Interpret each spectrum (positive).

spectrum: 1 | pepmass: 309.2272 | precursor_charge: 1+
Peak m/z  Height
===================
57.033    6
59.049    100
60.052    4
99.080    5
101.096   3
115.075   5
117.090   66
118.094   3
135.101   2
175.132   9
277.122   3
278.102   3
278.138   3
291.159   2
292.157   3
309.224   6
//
Ion C15H33O6+, likely [M+H]+ of C15H32O6; structure open. Likely class: Organooxygen compounds. (p = 0.98). RT = 5.0 min.
Structure candidates for C15H32O6 [M+H]+, most likely first: PPG (5), CC(O)COC(C)COC(C)COC(C)COC(C)CO 0.30; CC(O)COCC(C)OC(C)COCC(C)OC(C)CO 0.04; CC(O)COC(C)COCC(C)OCC(C)OCC(C)O 0.04; none of these 0.62
Peak assignments: m/z 57.033 C3H5O+; m/z 59.049 C3H7O+; m/z 99.080 C6H11O+; m/z 115.075 C6H11O2+; m/z 117.090 C6H13O2+; m/z 175.132 C9H19O3+; m/z 309.224 precursor

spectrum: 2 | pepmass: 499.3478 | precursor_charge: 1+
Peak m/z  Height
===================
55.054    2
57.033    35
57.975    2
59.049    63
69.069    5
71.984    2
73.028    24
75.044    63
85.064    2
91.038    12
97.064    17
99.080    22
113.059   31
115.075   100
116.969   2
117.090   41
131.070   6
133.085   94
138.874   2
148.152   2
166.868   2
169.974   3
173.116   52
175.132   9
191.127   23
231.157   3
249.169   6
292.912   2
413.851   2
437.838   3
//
The ion is C24H51O10+. (p = 0.97). RT = 6.0 min.
Peak assignments: m/z 57.033 C3H5O+; m/z 59.049 C3H7O+; m/z 69.069 C5H9+; m/z 73.028 C3H5O2+; m/z 75.044 C3H7O2+; m/z 91.038 C3H7O3+; m/z 97.064 C6H9O+; m/z 99.080 C6H11O+; m/z 113.059 C6H9O2+; m/z 115.075 C6H11O2+; m/z 117.090 C6H13O2+; m/z 131.070 C6H11O3+; m/z 133.085 C6H13O3+; m/z 173.116 C9H17O3+; m/z 175.132 C9H19O3+; m/z 191.127 C9H19O4+; m/z 249.169 C12H25O5+

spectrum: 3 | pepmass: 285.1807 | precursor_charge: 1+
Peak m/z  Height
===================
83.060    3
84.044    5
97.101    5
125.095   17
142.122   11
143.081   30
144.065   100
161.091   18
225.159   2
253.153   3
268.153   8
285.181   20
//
Ion C14H25N2O4+, likely [M+H]+ of C14H24N2O4; structure open. (p = 0.82). RT = 5.4 min.
Structure candidates, most likely first: CCCCCC=CC(=O)NC(CCC(N)=O)C(=O)OC as [M+H]+ (in silico) 0.15; CCCCCC(O)CC(=O)NC(CCC(N)=O)C(=O)OC as [M+H-H2O]+ (in silico) 0.05; none of these 0.80
Peak assignments: m/z 84.044 C4H6NO+; m/z 97.101 C7H13+; m/z 125.095 C8H13O+; m/z 142.122 C8H16NO+; m/z 143.081 C6H11N2O2+; m/z 144.065 C6H10NO3+; m/z 161.091 C6H13N2O3+; m/z 268.153 C14H22NO4+ (NH3 lost); m/z 285.181 precursor

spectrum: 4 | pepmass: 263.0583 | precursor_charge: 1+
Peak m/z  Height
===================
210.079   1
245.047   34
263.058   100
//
Clonixin, Cc1c(Cl)cccc1Nc1ncccc1C(=O)O; C13H11ClN2O2, [M+H]+. No standard was run. (p = 0.94). RT = 5.9 min.
Structure candidates for C13H11ClN2O2 [M+H]+, most likely first: Clonixin, Cc1c(Cl)cccc1Nc1ncccc1C(=O)O 0.94; none of these 0.06
Peak assignments: m/z 245.047 C13H10ClN2O+ (H2O lost); m/z 263.058 precursor

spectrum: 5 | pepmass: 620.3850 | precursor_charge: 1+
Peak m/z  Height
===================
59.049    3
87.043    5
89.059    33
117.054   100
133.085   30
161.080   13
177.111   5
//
Ion C27H58NO14+, likely [M+NH4]+ of C27H54O14; structure open. Likely class: Carboxylic acids and derivatives. (p = 0.99). RT = 4.6 min.
Structure candidates for C27H54O14 [M+NH4]+, most likely first: CCOCCOCCOCCOCCOCCOCCOCCOCCOCCOCCOCCOCC(=O)OC 0.42; none of these 0.58
Peak assignments: m/z 87.043 C4H7O2+; m/z 89.059 C4H9O2+; m/z 117.054 C5H9O3+; m/z 133.085 C6H13O3+; m/z 161.080 C7H13O4+; m/z 177.111 C8H17O4+

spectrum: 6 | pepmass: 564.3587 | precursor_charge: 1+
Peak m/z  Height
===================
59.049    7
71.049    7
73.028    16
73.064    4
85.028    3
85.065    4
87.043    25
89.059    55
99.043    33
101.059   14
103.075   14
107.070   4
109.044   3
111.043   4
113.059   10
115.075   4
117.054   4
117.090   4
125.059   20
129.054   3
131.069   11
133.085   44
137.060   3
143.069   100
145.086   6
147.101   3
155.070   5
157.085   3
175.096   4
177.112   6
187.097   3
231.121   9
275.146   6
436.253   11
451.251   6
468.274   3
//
Ion C24H54NO13+, likely [M+NH4]+ of C24H50O13; structure open. Likely class: Organooxygen compounds. (p = 0.94). RT = 5.4 min.
Structure candidates for C24H50O13 [M+NH4]+, most likely first: dodecaethylene glycol, OCCOCCOCCOCCOCCOCCOCCOCCOCCOCCOCCOCCO 0.20; none of these 0.80
Peak assignments: m/z 59.049 C3H7O+; m/z 71.049 C4H7O+; m/z 73.028 C3H5O2+; m/z 87.043 C4H7O2+; m/z 89.059 C4H9O2+; m/z 99.043 C5H7O2+; m/z 101.059 C5H9O2+; m/z 103.075 C5H11O2+; m/z 107.070 C4H11O3+; m/z 111.043 C6H7O2+; m/z 113.059 C6H9O2+; m/z 115.075 C6H11O2+; m/z 117.054 C5H9O3+; m/z 125.059 C7H9O2+; m/z 131.069 C6H11O3+; m/z 133.085 C6H13O3+; m/z 143.069 C7H11O3+; m/z 145.086 C7H13O3+; m/z 155.070 C8H11O3+; m/z 175.096 C8H15O4+; m/z 177.112 C8H17O4+; m/z 231.121 C11H19O5+; m/z 451.251 C21H39O10+

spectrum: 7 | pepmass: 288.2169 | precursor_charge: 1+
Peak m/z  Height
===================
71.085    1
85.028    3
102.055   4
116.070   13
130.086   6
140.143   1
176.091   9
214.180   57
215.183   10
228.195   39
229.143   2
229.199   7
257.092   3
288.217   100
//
Level 3: related to the [M+H]+ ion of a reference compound, CCCCCCCCCNC(CC(=O)O)C(=O)O, with +C2H4 (+28.0313 Da). Likely C15H29NO4, observed as [M+H]+. The formula is firmer than the structure. RT = 5.8 min.
Peak assignments: m/z 71.085 C5H11+; m/z 102.055 C4H8NO2+; m/z 116.070 C5H10NO2+; m/z 130.086 C6H12NO2+; m/z 214.180 C12H24NO2+ (C3H6O2 lost); m/z 228.195 C13H26NO2+ (C2H4O2 lost); m/z 288.217 precursor

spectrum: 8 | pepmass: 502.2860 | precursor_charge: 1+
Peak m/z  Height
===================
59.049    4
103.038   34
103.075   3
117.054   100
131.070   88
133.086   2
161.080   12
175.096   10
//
Ion C21H44NO12+, likely [M+NH4]+ of C21H40O12; structure open. Likely class: Carboxylic acids and derivatives. (p = 0.99). RT = 5.5 min.
Structure candidates for C21H40O12 [M+NH4]+, most likely first: CCOC(=O)COCCOCCOCCOCCOCCOCCOCCOCC(=O)OC (in silico) 0.20; none of these 0.80
Peak assignments: m/z 103.038 C4H7O3+; m/z 117.054 C5H9O3+; m/z 131.070 C6H11O3+; m/z 161.080 C7H13O4+; m/z 175.096 C8H15O4+

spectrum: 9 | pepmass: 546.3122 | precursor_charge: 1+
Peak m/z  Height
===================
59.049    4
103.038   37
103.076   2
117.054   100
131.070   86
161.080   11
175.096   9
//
Ion C23H48NO13+, likely [M+NH4]+ of C23H44O13; structure open. (p = 0.99). RT = 5.6 min.
Structure candidates for C23H44O13 [M+NH4]+, most likely first: CCOC(=O)COCCOCCOCCOCCOCCOCCOCCOCCOCC(=O)OC (in silico) 0.19; COC(=O)COCCOCCOCCOCCOCCOCCOCCOCCOCCOC(C)=O 0.04; COC(=O)CCOCCOCCOCCOCCOCCOCCOCCOCCOCC(=O)OC 0.04; none of these 0.73
Peak assignments: m/z 59.049 C3H7O+; m/z 103.038 C4H7O3+; m/z 117.054 C5H9O3+; m/z 131.070 C6H11O3+; m/z 161.080 C7H13O4+; m/z 175.096 C8H15O4+

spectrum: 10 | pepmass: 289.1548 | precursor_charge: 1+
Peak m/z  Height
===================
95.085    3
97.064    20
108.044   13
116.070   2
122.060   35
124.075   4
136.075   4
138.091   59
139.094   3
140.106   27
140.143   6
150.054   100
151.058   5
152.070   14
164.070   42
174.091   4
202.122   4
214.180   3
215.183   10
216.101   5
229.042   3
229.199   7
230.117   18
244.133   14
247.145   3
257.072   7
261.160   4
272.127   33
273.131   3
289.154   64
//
The ion is C16H21N2O3+. (p = 0.99). RT = 5.9 min.
Peak assignments: m/z 97.064 C6H9O+; m/z 108.044 C6H6NO+; m/z 122.060 C7H8NO+; m/z 138.091 C8H12NO+; m/z 140.106 C8H14NO+; m/z 150.054 C8H8NO2+; m/z 152.070 C8H10NO2+; m/z 164.070 C9H10NO2+; m/z 202.122 C13H16NO+ (C3H5NO2 lost); m/z 216.101 C13H14NO2+ (C3H7NO lost); m/z 230.117 C14H16NO2+ (C2H5NO lost); m/z 244.133 C15H18NO2+ (CH3NO lost); m/z 272.127 C16H18NO3+ (NH3 lost); m/z 289.154 precursor

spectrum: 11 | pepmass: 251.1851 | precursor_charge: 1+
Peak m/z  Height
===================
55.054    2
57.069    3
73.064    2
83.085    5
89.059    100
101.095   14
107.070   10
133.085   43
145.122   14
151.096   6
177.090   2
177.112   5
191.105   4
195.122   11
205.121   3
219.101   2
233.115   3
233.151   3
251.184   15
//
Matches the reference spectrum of Tetraethyleneglycol monobutyl ether. Formula C12H26O5, ion [M+H]+, structure CCCCOCCOCCOCCOCCO. Regioisomers cannot be ruled out by MS2. RT = 5.1 min.
Peak assignments: m/z 55.054 C4H7+; m/z 57.069 C4H9+ (piece *CCCC); m/z 73.064 C4H9O+ (piece *OCCCC); m/z 83.085 C6H11+; m/z 89.059 C4H9O2+ (piece *CCOCCO); m/z 101.095 C6H13O+ (piece *CCOCCCC); m/z 107.070 C4H11O3+ (piece *OCCOCCO); m/z 133.085 C6H13O3+ (piece *CCOCCOCCO); m/z 145.122 C8H17O2+ (piece *CCOCCOCCCC); m/z 151.096 C6H15O4+ (piece *OCCOCCOCCO); m/z 177.112 C8H17O4+ (piece *CCOCCOCCOCCO); m/z 195.122 C8H19O5+ (piece *OCCOCCOCCOCCO); m/z 251.184 precursor

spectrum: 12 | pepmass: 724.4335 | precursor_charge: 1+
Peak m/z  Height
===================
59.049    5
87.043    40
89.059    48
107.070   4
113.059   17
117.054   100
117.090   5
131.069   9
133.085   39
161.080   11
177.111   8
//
Ion C31H66NO17+, likely [M+NH4]+ of C31H62O17; structure open. Likely class: Carboxylic acids and derivatives. (p = 0.96). RT = 5.0 min.
Structure candidates for C31H62O17 [M+NH4]+, most likely first: COC(=O)COCCOCCOCCOCCOCCOCCOCCOCCOCCOCCOCCOCCOCCOCCO 0.44; O=C(O)CCOCCOCCOCCOCCOCCOCCOCCOCCOCCOCCOCCOCCOCCOCCO 0.09; none of these 0.47
Peak assignments: m/z 59.049 C3H7O+; m/z 87.043 C4H7O2+; m/z 89.059 C4H9O2+; m/z 107.070 C4H11O3+; m/z 113.059 C6H9O2+; m/z 117.054 C5H9O3+; m/z 117.090 C6H13O2+; m/z 131.069 C6H11O3+; m/z 133.085 C6H13O3+; m/z 161.080 C7H13O4+; m/z 177.111 C8H17O4+

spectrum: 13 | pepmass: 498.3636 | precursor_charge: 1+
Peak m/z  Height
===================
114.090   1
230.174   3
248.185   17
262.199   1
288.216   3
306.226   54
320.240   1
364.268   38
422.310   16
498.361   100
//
Formula only (level 4): ion C24H52NO9+; adduct uncertain. RT = 4.4 min.
Peak assignments: m/z 230.174 C12H24NO3+; m/z 248.185 C12H26NO4+; m/z 306.226 C15H32NO5+; m/z 364.268 C18H38NO6+; m/z 422.310 C21H44NO7+ (C3H8O2 lost); m/z 498.361 precursor

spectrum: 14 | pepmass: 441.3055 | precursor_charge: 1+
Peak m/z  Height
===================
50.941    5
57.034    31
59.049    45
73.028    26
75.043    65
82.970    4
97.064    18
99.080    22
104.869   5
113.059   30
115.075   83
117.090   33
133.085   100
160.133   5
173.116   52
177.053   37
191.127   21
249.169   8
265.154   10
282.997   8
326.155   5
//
Ion C21H45O9+, likely [M+H]+ of C21H44O9; structure open. (p = 0.95). RT = 5.4 min.
Structure candidates for C21H44O9 [M+H]+, most likely first: CC(O)COC(C)COCC(COCC(C)OCC(C)O)OCC(C)OCC(C)O 0.11; CC(CO)OCC(C)OCC(C)OCC(C)OCC(C)OCC(C)OCC(O)CO 0.04; none of these 0.85
Peak assignments: m/z 57.034 C3H5O+; m/z 59.049 C3H7O+; m/z 73.028 C3H5O2+; m/z 75.043 C3H7O2+; m/z 97.064 C6H9O+; m/z 99.080 C6H11O+; m/z 113.059 C6H9O2+; m/z 115.075 C6H11O2+; m/z 117.090 C6H13O2+; m/z 133.085 C6H13O3+; m/z 173.116 C9H17O3+; m/z 177.053 C10H9O3+; m/z 191.127 C9H19O4+; m/z 249.169 C12H25O5+

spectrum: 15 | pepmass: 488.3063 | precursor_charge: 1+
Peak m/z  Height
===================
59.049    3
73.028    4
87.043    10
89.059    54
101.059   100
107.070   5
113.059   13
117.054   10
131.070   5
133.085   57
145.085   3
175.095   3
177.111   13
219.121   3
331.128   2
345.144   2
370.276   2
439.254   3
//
Ion C21H46NO11+, likely [M+NH4]+ of C21H42O11; structure open. (p = 0.97). RT = 4.8 min.
Peak assignments: m/z 87.043 C4H7O2+; m/z 89.059 C4H9O2+; m/z 101.059 C5H9O2+; m/z 107.070 C4H11O3+; m/z 113.059 C6H9O2+; m/z 117.054 C5H9O3+; m/z 131.070 C6H11O3+; m/z 133.085 C6H13O3+; m/z 177.111 C8H17O4+

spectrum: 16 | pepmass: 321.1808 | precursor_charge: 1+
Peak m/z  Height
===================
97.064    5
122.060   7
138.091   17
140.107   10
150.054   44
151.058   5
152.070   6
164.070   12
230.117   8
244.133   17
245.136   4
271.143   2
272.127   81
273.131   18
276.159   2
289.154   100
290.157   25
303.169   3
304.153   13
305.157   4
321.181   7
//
Ion C17H25N2O4+, likely [M+H]+ of C17H24N2O4; structure open. (p = 0.86). RT = 5.9 min.
Peak assignments: m/z 97.064 C6H9O+; m/z 122.060 C7H8NO+; m/z 138.091 C8H12NO+; m/z 140.107 C8H14NO+; m/z 150.054 C8H8NO2+; m/z 152.070 C8H10NO2+; m/z 164.070 C9H10NO2+; m/z 230.117 C14H16NO2+ (C3H9NO2 lost); m/z 244.133 C15H18NO2+ (C2H7NO2 lost); m/z 272.127 C16H18NO3+ (CH7NO lost); m/z 289.154 C16H21N2O3+ (CH4O lost); m/z 304.153 C17H22NO4+ (NH3 lost); m/z 321.181 precursor

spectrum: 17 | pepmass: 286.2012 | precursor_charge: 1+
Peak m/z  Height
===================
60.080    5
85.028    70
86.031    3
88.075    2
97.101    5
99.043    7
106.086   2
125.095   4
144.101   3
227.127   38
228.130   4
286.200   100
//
The ion is C15H28NO4+. Likely class: Fatty Acyls. (p = 1.00). RT = 5.6 min.
Peak assignments: m/z 60.080 C3H10N+; m/z 85.028 C4H5O2+; m/z 97.101 C7H13+; m/z 99.043 C5H7O2+; m/z 125.095 C8H13O+; m/z 144.101 C7H14NO2+; m/z 227.127 C12H19O4+ (C3H9N lost); m/z 286.200 precursor

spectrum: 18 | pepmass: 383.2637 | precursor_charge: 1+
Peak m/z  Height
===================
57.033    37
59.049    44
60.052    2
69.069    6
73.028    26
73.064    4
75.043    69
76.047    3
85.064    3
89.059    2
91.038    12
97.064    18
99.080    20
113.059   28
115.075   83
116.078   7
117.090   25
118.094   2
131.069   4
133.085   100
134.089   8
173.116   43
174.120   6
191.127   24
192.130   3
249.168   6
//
Ion C18H39O8+, likely [M+H]+ of C18H38O8; structure open. Likely class: Organooxygen compounds. (p = 0.91). RT = 4.7 min.
Peak assignments: m/z 57.033 C3H5O+; m/z 59.049 C3H7O+; m/z 69.069 C5H9+; m/z 73.028 C3H5O2+; m/z 75.043 C3H7O2+; m/z 91.038 C3H7O3+; m/z 97.064 C6H9O+; m/z 99.080 C6H11O+; m/z 113.059 C6H9O2+; m/z 115.075 C6H11O2+; m/z 117.090 C6H13O2+; m/z 131.069 C6H11O3+; m/z 133.085 C6H13O3+; m/z 173.116 C9H17O3+; m/z 191.127 C9H19O4+; m/z 249.168 C12H25O5+

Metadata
Source given for the study: environmental samples
Instrument: LTQ Orbitrap Elite
Preparation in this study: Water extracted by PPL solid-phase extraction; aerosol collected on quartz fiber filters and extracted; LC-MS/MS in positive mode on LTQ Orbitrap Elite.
Study design: Coastal water and aerosol were sampled near a polluted river mouth and a reference pier to test whether coastal water pollution transfers to the air in sea spray aerosol. Non-targeted LC-MS/MS profiled dissolved organic matter in water and aerosol extracts from several sites.
Method: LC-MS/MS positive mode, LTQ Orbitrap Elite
Latitude and longitude as deposited: 32.55 N, 117.08 W
Material: seawater or river water
Setting: river water (Tijuana River)
Site: Tijuana River
Extract: PPL solid-phase extraction
Study: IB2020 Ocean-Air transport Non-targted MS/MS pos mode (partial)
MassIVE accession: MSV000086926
